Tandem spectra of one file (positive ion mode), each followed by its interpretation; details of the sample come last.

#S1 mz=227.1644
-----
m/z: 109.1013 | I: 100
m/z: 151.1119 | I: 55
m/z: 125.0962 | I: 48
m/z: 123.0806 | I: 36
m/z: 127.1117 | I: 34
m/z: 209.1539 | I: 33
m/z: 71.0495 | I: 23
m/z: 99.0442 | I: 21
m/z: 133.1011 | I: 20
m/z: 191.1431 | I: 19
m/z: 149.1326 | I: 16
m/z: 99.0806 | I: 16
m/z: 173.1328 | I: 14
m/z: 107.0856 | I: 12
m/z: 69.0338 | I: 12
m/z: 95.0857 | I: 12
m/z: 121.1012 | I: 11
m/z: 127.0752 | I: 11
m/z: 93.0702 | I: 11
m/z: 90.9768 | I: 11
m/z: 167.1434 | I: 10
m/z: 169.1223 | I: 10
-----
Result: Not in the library, but it fragments like 7-methylidene-10-oxo-4-propan-2-ylundec-5-enoic acid (C=C(C=CC(CCC(=O)O)C(C)C)CCC(C)=O) offset by -26.0157 = -C2H2. Formula C13H22O3, [M+H]+. The link is tentative. RT 6.7 min.
Peaks:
209.1539 C13H21O2+
191.1431 C13H19O+
173.1328 C13H17+
169.1223 C10H17O2+
167.1434 C11H19O+
151.1119 C10H15O+
149.1326 C11H17+
133.1011 C10H13+
127.1117 C8H15O+
127.0752 C7H11O2+
123.0806 C8H11O+
121.1012 C9H13+
109.1013 C8H13+
107.0856 C8H11+
99.0442 C5H7O2+
95.0857 C7H11+
93.0702 C7H9+
71.0495 C4H7O+

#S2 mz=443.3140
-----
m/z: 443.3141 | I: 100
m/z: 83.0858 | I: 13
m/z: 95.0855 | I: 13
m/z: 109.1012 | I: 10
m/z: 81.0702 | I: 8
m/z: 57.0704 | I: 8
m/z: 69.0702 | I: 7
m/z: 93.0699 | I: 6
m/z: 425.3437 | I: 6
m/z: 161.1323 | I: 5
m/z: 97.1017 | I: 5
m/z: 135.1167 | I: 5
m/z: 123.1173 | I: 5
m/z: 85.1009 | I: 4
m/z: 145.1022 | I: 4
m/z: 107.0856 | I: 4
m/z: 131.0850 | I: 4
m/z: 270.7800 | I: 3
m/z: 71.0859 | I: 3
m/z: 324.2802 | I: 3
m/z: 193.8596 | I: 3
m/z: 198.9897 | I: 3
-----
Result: C26H44NaO4+; most likely C26H44O4 as [M+Na]+. No structure assigned. Another ion of the same compound would help confirm this. Estimated probability 0.91. RT 6.6 min.
Peaks:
443.3141 C26H44NaO4+ precursor
161.1323 C12H17+
145.1022 C11H13+
135.1167 C10H15+
131.0850 C10H11+
123.1173 C9H15+
109.1012 C8H13+
107.0856 C8H11+
97.1017 C7H13+
95.0855 C7H11+
93.0699 C7H9+
85.1009 C6H13+
83.0858 C6H11+
81.0702 C6H9+
71.0859 C5H11+
69.0702 C5H9+
57.0704 C4H9+

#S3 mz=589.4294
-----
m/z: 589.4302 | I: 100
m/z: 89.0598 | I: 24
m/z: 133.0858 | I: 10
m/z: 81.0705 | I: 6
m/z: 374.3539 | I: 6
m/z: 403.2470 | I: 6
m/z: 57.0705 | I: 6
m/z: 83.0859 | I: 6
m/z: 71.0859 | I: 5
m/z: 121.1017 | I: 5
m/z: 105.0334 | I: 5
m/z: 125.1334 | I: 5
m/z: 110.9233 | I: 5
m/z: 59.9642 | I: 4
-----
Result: C30H62NaO9+; most likely C30H62O9 as [M+Na]+. No structure assigned. Likely class: Organooxygen compounds. Another ion of the same compound would help confirm this. Estimated probability 0.92. RT 6.3 min.
Peaks:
589.4302 C30H62NaO9+ precursor
133.0858 C6H13O3+
125.1334 C9H17+
121.1017 C9H13+
105.0334 C7H5O+
89.0598 C4H9O2+
83.0859 C6H11+
81.0705 C6H9+
71.0859 C5H11+
57.0705 C4H9+

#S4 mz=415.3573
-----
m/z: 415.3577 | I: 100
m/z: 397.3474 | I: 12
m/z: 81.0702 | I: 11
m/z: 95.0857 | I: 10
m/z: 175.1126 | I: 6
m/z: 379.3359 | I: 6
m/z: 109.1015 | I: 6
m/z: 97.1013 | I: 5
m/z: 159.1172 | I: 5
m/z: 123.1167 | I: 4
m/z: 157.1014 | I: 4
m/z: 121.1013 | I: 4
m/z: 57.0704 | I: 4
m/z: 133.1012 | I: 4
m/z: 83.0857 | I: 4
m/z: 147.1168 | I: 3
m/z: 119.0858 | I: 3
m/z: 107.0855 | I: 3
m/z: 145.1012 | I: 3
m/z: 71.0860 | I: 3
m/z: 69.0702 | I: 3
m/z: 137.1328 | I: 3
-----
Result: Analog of 7-Oxocholesterol (CC(C)CCCC(C)C1CCC2C3C(=O)C=C4CC(O)CCC4(C)C3CCC12C); mass difference +14.0157, +CH2. That gives C28H46O2 ([M+H]+). Probably one more CH2 (methylated form or homolog); the site is not known. The scaffold is a hypothesis. RT 7.3 min.
Peaks:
415.3577 C28H47O2+ precursor
397.3474 C28H45O+
379.3359 C28H43+
175.1126 C12H15O+
159.1172 C12H15+
157.1014 C12H13+
147.1168 C11H15+
145.1012 C11H13+
137.1328 C10H17+
133.1012 C10H13+
123.1167 C9H15+
121.1013 C9H13+
119.0858 C9H11+
109.1015 C8H13+
107.0855 C8H11+
97.1013 C7H13+
95.0857 C7H11+
83.0857 C6H11+
81.0702 C6H9+
71.0860 C5H11+
69.0702 C5H9+
57.0704 C4H9+

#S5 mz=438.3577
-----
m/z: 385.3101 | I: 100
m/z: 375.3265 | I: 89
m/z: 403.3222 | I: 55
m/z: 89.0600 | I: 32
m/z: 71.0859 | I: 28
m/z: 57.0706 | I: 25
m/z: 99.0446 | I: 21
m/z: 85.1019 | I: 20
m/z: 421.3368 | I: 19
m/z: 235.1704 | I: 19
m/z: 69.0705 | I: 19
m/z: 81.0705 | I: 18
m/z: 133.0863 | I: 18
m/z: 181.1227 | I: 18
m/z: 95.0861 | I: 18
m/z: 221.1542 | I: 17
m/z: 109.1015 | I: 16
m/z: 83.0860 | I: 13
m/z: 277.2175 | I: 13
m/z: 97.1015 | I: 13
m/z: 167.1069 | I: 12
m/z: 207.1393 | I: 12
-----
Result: C26H48NO4+; most likely C26H44O4 as [M+NH4]+. No structure assigned. Estimated probability 0.97. RT 6.6 min.
Peaks:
403.3222 C26H43O3+
385.3101 C26H41O2+
375.3265 C25H43O2+
277.2175 C18H29O2+
235.1704 C15H23O2+
221.1542 C14H21O2+
181.1227 C11H17O2+
167.1069 C10H15O2+
109.1015 C8H13+
99.0446 C5H7O2+
97.1015 C7H13+
95.0861 C7H11+
85.1019 C6H13+
83.0860 C6H11+
81.0705 C6H9+
71.0859 C5H11+
69.0705 C5H9+
57.0706 C4H9+

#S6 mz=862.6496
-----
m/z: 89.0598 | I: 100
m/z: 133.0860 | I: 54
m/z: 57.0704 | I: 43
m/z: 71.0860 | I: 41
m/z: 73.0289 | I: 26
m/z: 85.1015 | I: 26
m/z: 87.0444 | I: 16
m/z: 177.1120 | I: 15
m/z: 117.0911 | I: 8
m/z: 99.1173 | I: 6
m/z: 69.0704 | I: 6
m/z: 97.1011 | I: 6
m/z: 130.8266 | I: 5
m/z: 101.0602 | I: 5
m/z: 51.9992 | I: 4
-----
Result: C43H92NO15+; most likely C43H88O15 as [M+NH4]+. No structure assigned. Estimated probability 0.91. RT 6.1 min.
Peaks:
177.1120 C8H17O4+
133.0860 C6H13O3+
117.0911 C6H13O2+
101.0602 C5H9O2+
99.1173 C7H15+
97.1011 C7H13+
89.0598 C4H9O2+
87.0444 C4H7O2+
85.1015 C6H13+
73.0289 C3H5O2+
71.0860 C5H11+
69.0704 C5H9+
57.0704 C4H9+

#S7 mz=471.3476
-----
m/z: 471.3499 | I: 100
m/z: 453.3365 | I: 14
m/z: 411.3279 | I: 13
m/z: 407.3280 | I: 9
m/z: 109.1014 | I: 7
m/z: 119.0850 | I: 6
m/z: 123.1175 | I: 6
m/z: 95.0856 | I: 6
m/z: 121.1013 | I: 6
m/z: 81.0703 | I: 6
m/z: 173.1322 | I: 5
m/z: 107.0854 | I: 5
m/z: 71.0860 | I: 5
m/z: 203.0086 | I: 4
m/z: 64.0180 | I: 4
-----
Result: C30H47O4+; most likely C30H46O4 as [M+H]+. No structure assigned. Estimated probability 0.91. RT 6.5 min.
Candidates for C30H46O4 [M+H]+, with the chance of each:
enoxolone, CC1(C(=O)O)CCC2(C)CCC3(C)C(=CC(=O)C4C5(C)CCC(O)C(C)(C)C5CCC43C)C2C1: 30%
11-Keto-beta-boswellic acid, CC1CCC2(C)CCC3(C)C(=CC(=O)C4C5(C)CCC(O)C(C)(C(=O)O)C5CCC43C)C2C1C: 8%
CC1(C)CCC2(C)CCC3(C)C(=CC4OC(=O)CC5(C)C(C(C)(C)C(=O)O)CCC3(C)C45)C2C1: 7%
CC1CCC2(C)CCC3(C)C(=CC(=O)C4(C)C3CCC3C(C)(C(=O)O)C(O)CCC34C)C2C1C: 7%
CC1(C)CCC2(C)CCC3(C)C(=CC(=O)C4C5(C)CCC(O)C(C)(C(=O)O)C5CCC43C)C2C1: 4%
not listed: 44%
Peaks:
471.3499 C30H47O4+ precursor
453.3365 C30H45O3+
173.1322 C13H17+
123.1175 C9H15+
121.1013 C9H13+
119.0850 C9H11+
109.1014 C8H13+
107.0854 C8H11+
95.0856 C7H11+
81.0703 C6H9+
71.0860 C5H11+

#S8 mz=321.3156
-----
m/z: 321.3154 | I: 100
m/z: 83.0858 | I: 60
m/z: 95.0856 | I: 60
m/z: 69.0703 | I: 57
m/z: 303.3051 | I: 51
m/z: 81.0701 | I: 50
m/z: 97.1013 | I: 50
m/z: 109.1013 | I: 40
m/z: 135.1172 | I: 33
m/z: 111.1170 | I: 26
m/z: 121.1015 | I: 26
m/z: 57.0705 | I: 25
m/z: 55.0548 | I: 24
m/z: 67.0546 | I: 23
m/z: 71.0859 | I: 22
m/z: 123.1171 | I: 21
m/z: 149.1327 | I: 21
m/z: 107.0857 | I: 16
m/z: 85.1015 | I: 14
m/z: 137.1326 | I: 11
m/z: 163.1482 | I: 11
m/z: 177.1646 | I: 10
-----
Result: Lipid FA 22:1 (C22H42O2, [M+H-H2O]+); chains and positions are not fixed. Estimated probability 0.90. RT 6.7 min.
Peaks:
321.3154 C22H41O+ precursor
303.3051 C22H39+
177.1646 C13H21+
163.1482 C12H19+
149.1327 C11H17+
137.1326 C10H17+
135.1172 C10H15+
123.1171 C9H15+
121.1015 C9H13+
111.1170 C8H15+
109.1013 C8H13+
107.0857 C8H11+
97.1013 C7H13+
95.0856 C7H11+
85.1015 C6H13+
83.0858 C6H11+
81.0701 C6H9+
71.0859 C5H11+
69.0703 C5H9+
67.0546 C5H7+
57.0705 C4H9+
55.0548 C4H7+

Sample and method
Species: Homo sapiens
Instrument: Q Exactive
Study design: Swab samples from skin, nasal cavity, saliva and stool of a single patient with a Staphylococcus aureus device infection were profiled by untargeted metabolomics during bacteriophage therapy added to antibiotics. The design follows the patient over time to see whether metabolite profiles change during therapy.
Material: skin swab
Extract: ethanol-water (1:1)
Treatment: bacteriophage therapy with antibiotics
Time: day 20
Method: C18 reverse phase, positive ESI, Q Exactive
Clinical group: Staphylococcus aureus device infection
Title: Bacteriophage
